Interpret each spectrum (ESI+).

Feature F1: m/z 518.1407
strong (>30%): 518.1408 [C26H25NNaO9+ precursor]
medium (5-30%): 198.1122 [C10H16NO3+]
weak (<5%): 500.1296 [C26H23NNaO8+ (H2O lost)] 151.0727 [C7H12NaO2+] 303.0499 [C15H11O7+] 501.1127 163.0731 [C8H12NaO2+] 137.0595 [C8H9O2+] 89.0596 [C4H9O2+] 133.0856 [C6H13O3+] 195.0990 [C9H16NaO3+]
-> Composition C26H25NNaO9+; not identified further. Another ion of the same compound would help confirm this. It comes off at 214 s.

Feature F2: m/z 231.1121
strong (>30%): 231.1123 [C13H15N2O2+ precursor]
medium (5-30%): 214.0857 [C13H12NO2+ (NH3 lost)] 216.0888 [C12H12N2O2+•] 125.0706 [C6H9N2O+]
weak (<5%): 199.0863 [C12H11N2O+ (CH4O lost)] 186.0909 [C12H12NO+ (CH3NO lost)] 171.0914 [C11H11N2+ (C2H4O2 lost)] 215.0810 [C12H11N2O2+ (CH4 lost)] 196.0754 [C13H10NO+ (H2O + NH3 lost)] 108.0679 217.0919 66.0338 [C4H4N+] 197.0266
-> Ion C13H15N2O2+, likely [M+H]+ of C13H14N2O2; structure open. Class: Organooxygen compounds. It comes off at 208 s.

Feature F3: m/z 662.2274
strong (>30%): 177.0543 [C10H9O3+] 342.1384 [C12H24NO10+] 343.1408 [C19H21NO5+•] 341.1350
medium (5-30%): 344.1435 178.0576 145.0281 [C9H5O2+]
weak (<5%): 381.1168 [C18H21O9+]
-> Composition C28H40NO17+; not identified further. Class: Carboxylic acids and derivatives. It comes off at 219 s.

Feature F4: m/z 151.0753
strong (>30%): 151.0749 [C9H11O2+ precursor] 119.0489 [C8H7O+ (CH4O lost)]
medium (5-30%): 91.0540 [C7H7+ (C2H4O2 lost)] 110.0598 87.0039 95.0489 [C6H7O+ (C3H4O lost)] 88.0229
weak (<5%): 137.0596 [C8H9O2+ (CH2 lost)] 136.0516 88.0041 110.0198 123.0802 [C8H11O+ (CO lost)] 113.9635 134.0598 105.0698 [C8H9+ (CH2O2 lost)] 111.0199 120.0521 131.9742 97.0093 95.0854 [C7H11+ (C2O2 lost)] 81.0697 [C6H9+ (C3H2O2 lost)] 92.0573 133.1008 107.0852 [C8H11+ (CO2 lost)]
-> Composition C9H11O2+; not identified further. It comes off at 214 s.
Chance of each structure: 2-Methoxy-4-vinylphenol, C=Cc1ccc(O)c(OC)c1 as [M+H]+ 0.08; 4-(1-hydroxyethyl)-2-methoxyphenol, COc1cc(C(C)O)ccc1O as [M+H-H2O]+ 0.05; not listed 0.87

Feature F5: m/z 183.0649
strong (>30%): 123.0437 [C7H7O2+ (C2H4O2 lost)] 95.0489 [C6H7O+ (C3H4O3 lost)] 155.0699 [C8H11O3+ (CO lost)]
medium (5-30%): 113.9634 140.0465 [C7H8O3+•] 131.9740 183.0654 [C9H11O4+ precursor] 159.9687 139.0751 165.0906 141.0544 141.9583 125.0594 167.0699
weak (<5%): 72.9370 124.0469 111.0438
-> C9H10O4, [M+H]+: Syringaldehyde or an isomer (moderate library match). COc1cc(C=O)cc(OC)c1O The spectrum does not separate it from 3,4-Dimethoxy-5-hydroxybenzaldehyde (COc1cc(C=O)cc(O)c1OC). It comes off at 165 s.

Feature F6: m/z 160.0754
strong (>30%): 160.0753 [C10H10NO+ precursor] 118.0648 [C8H8N+ (C2H2O lost)]
medium (5-30%): 138.0339
weak (<5%): 133.0645 [C9H9O+ (HCN lost)] 137.9865 105.0698 [C8H9+ (C2HNO lost)] 117.0697 [C9H9+ (HNCO lost)] 119.0683 95.0854
-> Ion C10H10NO+, likely [M+H]+ of C10H9NO; structure open. It comes off at 204 s.
Chance of each structure for C10H9NO [M+H]+: 3-oxo-2-phenylbutanenitrile, CC(=O)C(C#N)c1ccccc1 0.44; not listed 0.56

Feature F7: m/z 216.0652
strong (>30%): 198.0546 [C12H8NO2+ (H2O lost)] 170.0597 [C11H8NO+ (CH2O2 lost)] 142.0648 [C10H8N+ (C2H2O3 lost)]
medium (5-30%): 199.0582 173.1002 216.0654 [C12H10NO3+ precursor] 139.0864 171.0627
weak (<5%): 200.0702
-> Ion C12H10NO3+, likely [M+H]+ of C12H9NO3; structure open. It comes off at 214 s.

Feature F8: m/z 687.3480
strong (>30%): 293.1325
medium (5-30%): 355.1689 [C12H24N6NaO5+] 325.1585 217.0802 [C7H10N6NaO+] 294.1352
weak (<5%): 263.1221 [C9H16N6NaO2+]
-> Ion C24H48N12NaO10+, likely [2M+Na]+ of C12H24N6O5; structure open. Another ion of the same compound would help confirm this. It comes off at 199 s.

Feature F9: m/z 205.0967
strong (>30%): 187.0863 [C11H11N2O+ (H2O lost)]
medium (5-30%): 188.0338 205.0970 [C11H13N2O2+ precursor] 159.0914 [C10H11N2+ (CH2O2 lost)] 178.0858 [C10H12NO2+ (HCN lost)] 188.0895
-> Ion C11H13N2O2+, likely [M+H]+ of C11H12N2O2; structure open. It comes off at 166 s.
Chance of each structure for C11H12N2O2 [M+H]+: 4-(1H-benzimidazol-2-yl)butanoic acid, O=C(O)CCCc1nc2ccccc2[nH]1 0.21; not listed 0.79

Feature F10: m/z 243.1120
strong (>30%): 195.0912 [C13H11N2+ (CH4O2 lost)] 243.1123 [C14H15N2O2+ precursor]
medium (5-30%): 225.1017 [C14H13N2O+ (H2O lost)] 123.1166 102.0911 196.0948 171.1250 151.0723 58.0653 [C3H8N+] 81.0697 [C6H9+]
weak (<5%): 202.1068
-> Composition C14H15N2O2+; not identified further. It comes off at 164 s.

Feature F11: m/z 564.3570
strong (>30%): 89.0595 [C4H9O2+] 133.0856 [C6H13O3+] 84.0806
medium (5-30%): 442.2423 177.1118 [C8H17O4+] 166.1586 [C11H20N+] 123.1166 [C9H15+] 87.0439 [C4H7O2+] 547.3317 [C24H51O13+ (NH3 lost)]
-> Composition C24H54NO13+; not identified further. Class: Organooxygen compounds. It comes off at 194 s.

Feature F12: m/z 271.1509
strong (>30%): 165.0879 [C8H14NaO2+] 195.0985 [C9H16NaO3+ (C3H8O2 lost)]
medium (5-30%): 163.0723 209.1141 [C10H18NaO3+ (C2H6O2 lost)] 241.1402 [C11H22NaO4+ (CH2O lost)]
weak (<5%): 177.0878
-> Composition C12H24NaO5+; not identified further. Another ion of the same compound would help confirm this. It comes off at 199 s.

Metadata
MS platform: Q Exactive
Study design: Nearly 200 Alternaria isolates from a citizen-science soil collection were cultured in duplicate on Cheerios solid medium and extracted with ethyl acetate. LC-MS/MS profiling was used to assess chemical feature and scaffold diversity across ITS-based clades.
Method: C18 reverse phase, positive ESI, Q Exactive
Run type: blank
Project: Chemical and Genetic Fungal Diversity
